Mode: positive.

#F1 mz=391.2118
95.0857 35
107.0857 41 C8H11+
109.0650 41 C7H9O+
119.0858 36
133.1010 47 C10H13+
145.1011 38
149.0236 999 C8H5O3+
157.1014 41 C12H13+
167.0342 92 C8H7O4+
171.1174 41 C13H15+
211.1124 36
239.1431 36
257.1544 37
281.1534 42 C19H21O2+ (loss of C3H10O4)
285.1849 36
295.1692 36
299.1279 38
299.1639 42 C19H23O3+ (loss of C3H8O3)
313.1805 48 C20H25O3+ (loss of C2H6O3)
341.1749 40 C21H25O4+ (loss of CH6O2)
373.2018 43 C22H29O5+ (loss of H2O)
391.2115 184 C22H31O6+ (precursor)
Interpretation: Composition C22H31O6+; not identified further. tR 574 s.

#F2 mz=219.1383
105.0702 110 C8H9+ (loss of C6H10O2)
107.0855 58 C8H11+ (loss of C6H8O2)
117.0700 75 C9H9+ (loss of C5H10O2)
119.0858 137 C9H11+ (loss of C5H8O2)
131.0857 289 C10H11+ (loss of C4H8O2)
133.1014 88 C10H13+ (loss of C4H6O2)
135.0806 55 C9H11O+ (loss of C5H8O)
145.0650 60 C10H9O+ (loss of C4H10O)
145.1013 347 C11H13+ (loss of C3H6O2)
147.1168 62 C11H15+ (loss of C3H4O2)
149.0958 69 C10H13O+ (loss of C4H6O)
158.1090 69
159.0809 136 C11H11O+ (loss of C3H8O)
159.1171 204 C12H15+ (loss of C2H4O2)
173.0964 58 C12H13O+ (loss of C2H6O)
173.1327 999 C13H17+ (loss of CH2O2)
177.0913 91 C11H13O2+ (loss of C3H6)
191.1067 64 C12H15O2+ (loss of C2H4)
191.1432 167 C13H19O+ (loss of CO)
201.1269 111 C14H17O+ (loss of H2O)
201.1638 57
219.1384 921 C14H19O2+ (precursor)
Interpretation: Composition C14H19O2+; not identified further. tR 577 s.

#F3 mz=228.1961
81.0701 382 C6H9+ (loss of C7H17NO2)
83.0857 345 C6H11+ (loss of C7H15NO2)
93.0700 107 C7H9+ (loss of C6H17NO2)
95.0856 999 C7H11+ (loss of C6H15NO2)
97.0649 96 C6H9O+ (loss of C7H17NO)
97.1013 275 C7H13+ (loss of C6H13NO2)
105.0700 72 C8H9+ (loss of C5H17NO2)
107.0857 75 C8H11+ (loss of C5H15NO2)
109.1013 618 C8H13+ (loss of C5H13NO2)
111.0806 109 C7H11O+ (loss of C6H15NO)
119.0857 171 C9H11+ (loss of C4H15NO2)
123.1170 77 C9H15+ (loss of C4H11NO2)
133.1013 208 C10H13+ (loss of C3H13NO2)
135.1170 65 C10H15+ (loss of C3H11NO2)
137.0962 90
147.1170 114 C11H15+ (loss of C2H11NO2)
149.1326 60 C11H17+ (loss of C2H9NO2)
151.1482 124 C11H19+ (loss of C2H7NO2)
175.1483 700 C13H19+ (loss of 2 H2O + NH3)
193.1589 308 C13H21O+ (loss of H2O + NH3)
211.1696 82 C13H23O2+ (loss of NH3)
228.1963 147 C13H26NO2+ (precursor)
Interpretation: Composition C13H26NO2+; not identified further. Likely class: Fatty Acyls. tR 568 s.

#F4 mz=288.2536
85.1013 10
88.0759 542 C4H10NO+
95.0857 21
106.0864 999 C4H12NO2+ (loss of C12H22O)
109.1012 13
227.2009 247 C14H27O2+ (loss of C2H7NO)
270.2431 41 C16H32NO2+ (loss of H2O)
288.2534 168 C16H34NO3+ (precursor)
Interpretation: Lauryl diethanolamide, CCCCCCCCCCCC(=O)N(CCO)CCO or a close isomer (C16H33NO3, [M+H]+). Likely class: Fatty Acyls. tR 584 s.
Ranked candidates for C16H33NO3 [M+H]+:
- Lauryl diethanolamide, CCCCCCCCCCCC(=O)N(CCO)CCO: 16%
- none of these: 84%

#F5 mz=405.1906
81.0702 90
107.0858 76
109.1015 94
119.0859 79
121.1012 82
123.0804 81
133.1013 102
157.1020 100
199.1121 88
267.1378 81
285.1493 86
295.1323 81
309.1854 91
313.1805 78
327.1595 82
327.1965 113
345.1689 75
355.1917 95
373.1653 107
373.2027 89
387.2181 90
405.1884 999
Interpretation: No confident match or formula. tR 573 s.

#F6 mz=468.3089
86.0966 171 C5H12N+
104.1071 826 C5H14NO+
124.9999 75 C2H6O4P+
184.0735 999 C5H15NO4P+
258.1110 10
285.2427 38
450.2986 83 C22H45NO6P+ (loss of H2O)
468.3091 191 C22H47NO7P+ (precursor)
Interpretation: Level 3: LPC 14:0 | C22H46NO7P | [M+H]+. tR 584 s.

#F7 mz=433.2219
81.0703 718 C6H9+
93.0701 571 C7H9+
95.0857 548 C7H11+
105.0702 750 C8H9+
107.0859 999 C8H11+
109.0649 746 C7H9O+
119.0859 763 C9H11+
121.1014 641 C9H13+
123.0805 630 C8H11O+
131.0858 580 C10H11+
133.1013 618 C10H13+
135.0807 580 C9H11O+
145.1016 509 C11H13+
147.1171 531 C11H15+
149.0966 542 C10H13O+
157.1017 825 C12H13+
171.1172 633 C13H15+
185.1329 530 C14H17+
281.1550 526 C19H21O2+ (loss of C5H12O5)
323.1638 726 C21H23O3+ (loss of C3H10O4)
355.1905 580 C22H27O4+ (loss of C2H6O3)
401.1965 606 C23H29O6+ (loss of CH4O)
Interpretation: Composition C24H33O7+; not identified further. tR 574 s.

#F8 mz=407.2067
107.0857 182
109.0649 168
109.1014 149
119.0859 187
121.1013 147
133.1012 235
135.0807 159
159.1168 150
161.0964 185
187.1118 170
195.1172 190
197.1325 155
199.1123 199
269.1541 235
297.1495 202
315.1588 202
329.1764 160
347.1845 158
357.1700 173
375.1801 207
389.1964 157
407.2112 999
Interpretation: Unknown. tR 566 s.

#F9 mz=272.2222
81.0701 86 C6H9+ (loss of C9H21NO3)
83.0857 53 C6H11+ (loss of C9H19NO3)
93.0699 36
95.0856 140 C7H11+ (loss of C8H19NO3)
97.0649 29
97.1013 64 C7H13+ (loss of C8H17NO3)
107.0857 51 C8H11+ (loss of C7H19NO3)
109.1013 53 C8H13+ (loss of C7H17NO3)
111.0806 29
111.1169 22
121.1013 123 C9H13+ (loss of C6H17NO3)
124.1123 28
135.1169 59 C10H15+ (loss of C5H15NO3)
138.1279 39
152.1435 26
177.1640 155 C13H21+ (loss of C2H9NO3)
187.1483 67 C14H19+ (loss of CH11NO3)
194.1905 224 C13H24N+ (loss of C2H6O3)
195.1747 81 C13H23O+ (loss of C2H7NO2)
212.2011 37
222.1855 40
240.1961 999 C14H26NO2+ (loss of CH4O)
Interpretation: Composition C15H30NO3+; not identified further. tR 581 s.

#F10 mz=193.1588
79.0544 84 C6H7+ (loss of C7H14O)
81.0701 281 C6H9+ (loss of C7H12O)
91.0544 135 C7H7+ (loss of C6H14O)
93.0701 262 C7H9+ (loss of C6H12O)
95.0857 423 C7H11+ (loss of C6H10O)
97.0649 71 C6H9O+ (loss of C7H12)
105.0701 254 C8H9+ (loss of C5H12O)
107.0857 179 C8H11+ (loss of C5H10O)
109.0650 70 C7H9O+ (loss of C6H12)
109.1013 266 C8H13+ (loss of C5H8O)
119.0858 359 C9H11+ (loss of C4H10O)
121.1013 132 C9H13+ (loss of C4H8O)
129.0203 77
133.0648 83
133.1014 476 C10H13+ (loss of C3H8O)
135.1169 136 C10H15+ (loss of C3H6O)
147.0806 74
147.1171 275 C11H15+ (loss of C2H6O)
149.1325 155 C11H17+ (loss of C2H4O)
175.1130 80
175.1484 945 C13H19+ (loss of H2O)
193.1589 999 C13H21O+ (precursor)
Interpretation: Composition C13H21O+; not identified further. Possibly formed in the source. tR 565 s.

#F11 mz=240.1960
81.0702 191 C6H9+ (loss of C8H17NO2)
83.0859 224 C6H11+ (loss of C8H15NO2)
85.1012 52 C6H13+ (loss of C8H13NO2)
93.0700 98 C7H9+ (loss of C7H17NO2)
95.0856 358 C7H11+ (loss of C7H15NO2)
97.0649 74 C6H9O+ (loss of C8H17NO)
97.1014 172 C7H13+ (loss of C7H13NO2)
107.0856 116 C8H11+ (loss of C6H15NO2)
109.1014 92 C8H13+ (loss of C6H13NO2)
121.1017 230 C9H13+ (loss of C5H13NO2)
135.1167 102 C10H15+ (loss of C4H11NO2)
138.1275 101 C9H16N+ (loss of C5H10O2)
152.1434 53 C10H18N+ (loss of C4H8O2)
163.1483 97 C12H19+ (loss of C2H7NO2)
177.1641 259 C13H21+ (loss of CH5NO2)
187.1490 63 C14H19+ (loss of 2 H2O + NH3)
194.1907 618 C13H24N+ (loss of CH2O2)
195.1743 76 C13H23O+ (loss of CH3NO)
199.1879 259
208.1395 57
212.2011 112 C13H26NO+ (loss of CO)
240.1962 999 C14H26NO2+ (precursor)
Interpretation: Composition C14H26NO2+; not identified further. tR 582 s.

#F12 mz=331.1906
93.0700 159 C7H9+
95.0857 168 C7H11+
105.0701 170 C8H9+
107.0857 179 C8H11+
119.0858 225 C9H11+
121.1015 176 C9H13+
157.1008 184 C12H13+ (loss of C8H14O4)
161.0961 175 C11H13O+ (loss of C9H14O3)
171.1168 226 C13H15+ (loss of C7H12O4)
183.1173 276 C14H15+ (loss of C6H12O4)
211.1128 230 C15H15O+ (loss of C5H12O3)
225.1289 188
239.1434 186 C17H19O+ (loss of C3H8O3)
253.1596 225 C18H21O+ (loss of C2H6O3)
257.1176 197 C16H17O3+ (loss of C4H10O)
271.1344 224
271.1695 338 C18H23O2+ (loss of C2H4O2)
285.1850 333 C19H25O2+ (loss of CH2O2)
296.1733 167
299.1649 200 C19H23O3+ (loss of CH4O)
313.1805 384 C20H25O3+ (loss of H2O)
331.1911 999 C20H27O4+ (precursor)
Interpretation: Composition C20H27O4+; not identified further. tR 582 s.

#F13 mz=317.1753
107.0859 191 C8H11+
119.0857 154 C9H11+ (loss of C10H14O4)
133.1019 160 C10H13+ (loss of C9H12O4)
135.0802 155 C9H11O+ (loss of C10H14O3)
145.1012 192 C11H13+ (loss of C8H12O4)
147.0805 175 C10H11O+ (loss of C9H14O3)
157.1017 228 C12H13+ (loss of C7H12O4)
171.1171 242 C13H15+ (loss of C6H10O4)
175.1117 171 C12H15O+ (loss of C7H10O3)
183.1166 179 C14H15+ (loss of C5H10O4)
197.1326 211 C15H17+ (loss of C4H8O4)
211.1124 166 C15H15O+ (loss of C4H10O3)
211.1486 221 C16H19+ (loss of C3H6O4)
225.1291 163
229.1592 473 C16H21O+ (loss of C3H4O3)
239.1435 161 C17H19O+ (loss of C2H6O3)
243.1381 189 C16H19O2+ (loss of C3H6O2)
257.1544 341 C17H21O2+ (loss of C2H4O2)
271.1696 336 C18H23O2+ (loss of CH2O2)
285.1493 213 C18H21O3+ (loss of CH4O)
299.1649 280 C19H23O3+ (loss of H2O)
317.1745 999 C19H25O4+ (precursor)
Interpretation: Composition C19H25O4+; not identified further. tR 571 s.

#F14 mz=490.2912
79.0545 21
81.0700 30
86.0966 119 C5H12N+
95.0492 21
95.0860 45
104.1071 999 C5H14NO+
107.0858 36
109.0651 26
119.0859 32
121.1013 25
135.1167 25
145.1015 24
146.9819 186 C2H5NaO4P+
149.0962 29
157.1012 26
161.0959 25
173.0963 24
201.0896 22
285.2432 115 C17H33O3+
418.1397 50
431.2176 633 C19H37NaO7P+ (loss of C3H9N)
454.1187 56
Interpretation: [M+Na]+ of C22H46NO7P. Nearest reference: LPC 14:0; the fit is partial. The spectrum gives chain length, not branching or attachment site. Class: lysophosphatidylcholine. tR 584 s.

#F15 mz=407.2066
95.0857 176 C7H11+
107.0857 259 C8H11+
109.1011 172 C8H13+
119.0859 203 C9H11+
123.0807 193 C8H11O+
133.1015 239 C10H13+
145.1015 196 C11H13+
149.0965 198 C10H13O+
171.1175 223 C13H15+
213.1279 223 C15H17O+ (loss of C7H14O6)
241.1227 190 C16H17O2+ (loss of C6H14O5)
255.1380 177 C17H19O2+ (loss of C5H12O5)
269.1536 230 C18H21O2+ (loss of C4H10O5)
283.1693 181 C19H23O2+ (loss of C3H8O5)
287.1661 176
297.1488 249 C19H21O3+ (loss of C3H10O4)
301.1801 187 C19H25O3+ (loss of C3H6O4)
311.2005 176 C21H27O2+ (loss of CH4O5)
315.1589 186 C19H23O4+ (loss of C3H8O3)
329.1749 185 C20H25O4+ (loss of C2H6O3)
347.1863 216 C20H27O5+ (loss of C2H4O2)
407.2063 999 C22H31O7+ (precursor)
Interpretation: Likely formula C22H30O7 ([M+H]+, ion C22H31O7+). Likely class: Prenol lipids. tR 582 s.

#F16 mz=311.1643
81.0700 60 C6H9+
93.0702 52 C7H9+
95.0856 70 C7H11+
105.0701 62 C8H9+
107.0856 37
109.1014 55 C8H13+
119.0856 42 C9H11+ (loss of C11H12O3)
121.1014 58 C9H13+ (loss of C11H10O3)
123.0806 44 C8H11O+ (loss of C12H12O2)
133.1013 42 C10H13+ (loss of C10H10O3)
149.0962 37
151.0756 50 C9H11O2+ (loss of C11H12O)
153.0913 38
159.1170 58 C12H15+ (loss of C8H8O3)
163.0751 38
201.1280 38
209.1343 58
237.1279 999 C17H17O+ (loss of C3H6O2)
251.1460 55
279.1379 284 C19H19O2+ (loss of CH4O)
296.1400 46
311.1638 341 C20H23O3+ (precursor)
Interpretation: Composition C20H23O3+; not identified further. tR 583 s.

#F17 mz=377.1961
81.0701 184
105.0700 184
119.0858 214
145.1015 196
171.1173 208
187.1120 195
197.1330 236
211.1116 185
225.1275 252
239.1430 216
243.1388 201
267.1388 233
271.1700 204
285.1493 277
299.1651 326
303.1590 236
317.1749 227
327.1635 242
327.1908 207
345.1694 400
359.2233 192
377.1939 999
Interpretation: Unknown. tR 585 s.

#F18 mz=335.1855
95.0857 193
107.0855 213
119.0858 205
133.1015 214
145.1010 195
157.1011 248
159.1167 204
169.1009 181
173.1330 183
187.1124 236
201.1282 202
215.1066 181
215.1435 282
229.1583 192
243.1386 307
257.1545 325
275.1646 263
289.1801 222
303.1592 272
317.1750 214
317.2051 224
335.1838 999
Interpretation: No annotation. tR 585 s.

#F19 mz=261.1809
81.0701 95 C6H9+ (loss of C6H16N2O4)
83.0858 98 C6H11+ (loss of C6H14N2O4)
84.0571 74
86.0602 557 C4H8NO+ (loss of C8H17NO3)
95.0856 106 C7H11+ (loss of C5H14N2O4)
98.0728 544
100.0759 237 C5H10NO+ (loss of C7H15NO3)
107.0858 66 C8H11+ (loss of C4H14N2O4)
114.0915 368 C6H12NO+ (loss of C6H13NO3)
115.0994 133
128.1071 999 C7H14NO+ (loss of C5H11NO3)
142.1228 845 C8H16NO+ (loss of C4H9NO3)
156.1385 214 C9H18NO+ (loss of C3H7NO3)
163.1485 91
183.1173 65
185.1777 829
187.1121 81
198.1852 89
201.0914 82
201.1278 137
229.1234 66
261.1828 307 C12H25N2O4+ (precursor)
Interpretation: Likely formula C12H24N2O4 ([M+H]+, ion C12H25N2O4+). tR 580 s.

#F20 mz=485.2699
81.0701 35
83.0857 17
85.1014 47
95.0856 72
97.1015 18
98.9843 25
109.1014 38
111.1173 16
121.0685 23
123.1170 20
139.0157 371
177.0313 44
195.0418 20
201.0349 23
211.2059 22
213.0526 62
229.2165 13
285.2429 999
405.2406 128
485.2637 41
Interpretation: No annotation. tR 583 s.

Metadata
Source given for the study: environmental samples
Acquired on: Q Exactive
Sample: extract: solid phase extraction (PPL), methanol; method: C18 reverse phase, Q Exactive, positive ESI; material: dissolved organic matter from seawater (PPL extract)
Project: Lab ETNP 2017 and 2018
